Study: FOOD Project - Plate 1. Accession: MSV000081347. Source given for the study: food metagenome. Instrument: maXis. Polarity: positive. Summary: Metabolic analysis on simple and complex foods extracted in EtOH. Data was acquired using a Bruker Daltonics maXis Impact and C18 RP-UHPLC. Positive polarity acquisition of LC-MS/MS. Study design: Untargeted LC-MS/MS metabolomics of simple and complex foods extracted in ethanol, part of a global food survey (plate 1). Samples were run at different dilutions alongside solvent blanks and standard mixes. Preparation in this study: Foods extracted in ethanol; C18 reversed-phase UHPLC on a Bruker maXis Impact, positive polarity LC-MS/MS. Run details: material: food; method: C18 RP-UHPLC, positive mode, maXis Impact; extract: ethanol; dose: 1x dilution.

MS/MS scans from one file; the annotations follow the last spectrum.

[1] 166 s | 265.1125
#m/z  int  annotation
120.081  30
122.072  42  C6H8N3+
149.082  93  C7H9N4+
150.038  45  C8H8NS+
233.086  35
234.094  1000  C11H14N4S+•
235.097  117
236.091  38
247.102  66  C12H15N4S+ (loss of H2O)
265.112  702  C12H17N4OS+ precursor
[2] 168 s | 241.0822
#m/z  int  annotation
87.044  49  C4H7O2+
120.009  44
134.061  35
138.019  260  C6H4NO3+
150.056  134  C8H8NO2+ (loss of C2H5NO3)
162.056  1000  C9H8NO2+ (loss of CH5NO3)
163.060  68
180.066  37
[3] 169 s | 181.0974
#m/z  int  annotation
80.050  35
107.061  69  C6H7N2+ (loss of C3H6O2)
108.068  64
109.077  51
121.076  88  C7H9N2+ (loss of C2H4O2)
122.083  171  C7H10N2+•
125.071  52  C6H9N2O+ (loss of C3H4O)
135.092  1000  C8H11N2+ (loss of CH2O2)
136.099  186
138.066  65
163.088  54  C9H11N2O+ (loss of H2O)
166.051  85
181.099  86  C9H13N2O2+ precursor
[4] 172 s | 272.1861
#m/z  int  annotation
58.068  63
79.054  64  C6H7+
81.070  485  C6H9+
84.081  128  C5H10N+
87.045  50  C4H7O2+
95.086  136  C7H11+
102.091  46
110.070  67
115.039  444  C5H7O3+
122.071  31
123.117  1000  C9H15+
124.121  89
133.050  32
136.098  31
140.144  188  C9H18N+
145.051  152
181.081  34
182.084  101
188.066  33
195.091  87
196.097  41
202.107  271  C9H16NO4+ (loss of C5H10)
203.113  36
209.079  32
209.109  52
224.073  31
237.102  96
255.114  73
258.168  40
272.185  613  C14H26NO4+ precursor
[5] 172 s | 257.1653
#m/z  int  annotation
91.055  104  C7H7+
93.070  99  C7H9+
95.049  38
103.054  209  C8H7+
105.045  55  C6H5N2+
105.071  33
121.065  1000  C8H9O+
122.069  73
137.108  281  C8H13N2+
[6] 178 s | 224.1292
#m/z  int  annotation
109.075  126
110.060  1000  C6H8NO+
120.079  80
122.066  43
135.095  50
147.091  46
149.102  56
151.122  57
159.092  50
224.129  339  C12H18NO3+ precursor
[7] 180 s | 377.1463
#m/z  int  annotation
172.087  144  C10H10N3+
198.067  34  C11H8N3O+
200.082  52  C11H10N3O+
216.077  100
243.088  1000
244.091  134
359.135  51  C17H19N4O5+ (loss of H2O)
377.146  390  C17H21N4O6+ precursor
[8] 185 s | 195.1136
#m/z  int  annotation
107.060  75  C6H7N2+ (loss of C4H8O2)
108.068  33
121.076  118  C7H9N2+ (loss of C3H6O2)
122.084  267  C7H10N2+•
123.092  333  C7H11N2+ (loss of C3H4O2)
135.093  118  C8H11N2+ (loss of C2H4O2)
136.100  84
138.067  48
139.087  59  C7H11N2O+ (loss of C3H4O)
146.061  31
149.108  1000  C9H13N2+ (loss of CH2O2)
150.110  68
177.102  33
195.112  51  C10H15N2O2+ precursor
[9] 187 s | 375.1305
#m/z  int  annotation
172.087  110  C10H10N3+
184.088  44  C11H10N3+
200.083  45  C11H10N3O+
213.091  56  C14H13O2+
214.098  36
216.077  84  C11H10N3O2+
243.088  1000  C12H11N4O2+
244.092  130
258.090  32
357.120  235  C17H17N4O5+ (loss of H2O)
375.131  350  C17H19N4O6+ precursor
[10] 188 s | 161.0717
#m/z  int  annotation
107.052  20
108.045  68  C6H6NO+ (loss of C3H3N)
111.047  18
118.053  24  C7H6N2+•
120.045  44  C7H6NO+ (loss of C2H3N)
121.040  117  C6H5N2O+ (loss of C3H4)
132.069  22  C8H8N2+•
133.051  27
133.075  165
134.060  205  C8H8NO+ (loss of HCN)
135.057  25
143.057  17
145.042  23
161.072  1000  C9H9N2O+ precursor
[11] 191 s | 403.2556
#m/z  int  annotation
86.097  593  C5H12N+
87.101  54
110.072  63  C5H8N3+
120.068  62
143.118  1000  C7H15N2O+
144.121  68
171.113  119  C8H15N2O2+
199.179  47
215.135  40
233.148  175
400.186  46
401.178  40
[12] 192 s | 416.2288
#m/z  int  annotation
81.070  33
84.080  35
99.044  59  C5H7O2+
102.092  61  C5H12NO+
115.039  83  C5H7O3+
123.117  215  C9H15+
159.066  300  C7H11O4+
176.093  38
202.107  39
216.124  1000  C10H18NO4+
217.127  122
242.138  57  C12H20NO4+
416.228  138  C20H34NO8+ precursor

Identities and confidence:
1 (265.1125): Ion formula probably C12H17N4OS+. Estimated probability 0.76.
2 (241.0822): Ion formula C10H13N2O5+; adduct and structure open. Estimated probability 1.00.
3 (181.0974): Ion formula C9H13N2O2+; adduct and structure open.
4 (272.1861): Ion C14H26NO4+, likely [M+H]+ of C14H25NO4; structure open. Estimated probability 0.93.
Possible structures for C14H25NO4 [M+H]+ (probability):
0.38 COC(=O)CCC(=O)OC1CC(C)(C)NC(C)(C)C1
0.37 CC1(C)CC(OC(=O)CCCC(=O)O)CC(C)(C)N1
0.25 not listed
5 (257.1653): Ion formula C16H21N2O+; adduct and structure open.
6 (224.1292): Ion formula C12H18NO3+; adduct and structure open. Estimated probability 0.98.
7 (377.1463): Riboflavin, C17H20N4O6, [M+H]+, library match (level 2). SMILES Cc1cc2nc3c(=O)[nH]c(=O)nc-3n(CC(O)C(O)C(O)CO)c2cc1C. (Pteridines and derivatives)
8 (195.1136): Ion C10H15N2O2+, likely [M+H]+ of C10H14N2O2; structure open. Likely class: Diazines. Estimated probability 0.96.
Possible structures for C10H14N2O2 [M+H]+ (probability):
0.10 4-(5,6-dimethylpyrazin-2-yl)butanoic acid, Cc1ncc(CCCC(=O)O)nc1C
0.07 Cc1cnc(C)c(CCCC(=O)O)n1 (in silico)
0.04 Cc1cnc(CCCC(=O)O)c(C)n1 (in silico)
0.79 not listed
9 (375.1305): Ion C17H19N4O6+, likely [M+H]+ of C17H18N4O6; structure open. Likely class: Pteridines and derivatives.
Possible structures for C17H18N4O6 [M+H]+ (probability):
0.27 Cc1cc2nc3c(=O)[nH]c(=O)nc-3n(CC(O)C(O)C(=O)CO)c2cc1C
0.06 Cc1cc2nc3c(=O)[nH]c(=O)nc-3n(CC3OC(O)C(O)C3O)c2cc1C
0.67 not listed
10 (161.0717): Ion C9H9N2O+, likely [M+H]+ of C9H8N2O; structure open. Estimated probability 0.98.
Possible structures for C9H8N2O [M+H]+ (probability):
0.11 3-methylquinoxalin-6-ol, Cc1cnc2ccc(O)cc2n1
0.08 2-methylquinoxalin-6-ol, Cc1cnc2cc(O)ccc2n1
0.06 4-(Imidazol-1-yl)phenol, Oc1ccc(-n2ccnc2)cc1
0.75 not listed
11 (403.2556): Ion C18H35N4O6+, likely [M+H]+ of C18H34N4O6; structure open.
12 (416.2288): Ion C20H34NO8+, likely [M+H]+ of C20H33NO8; structure open. Estimated probability 0.93.
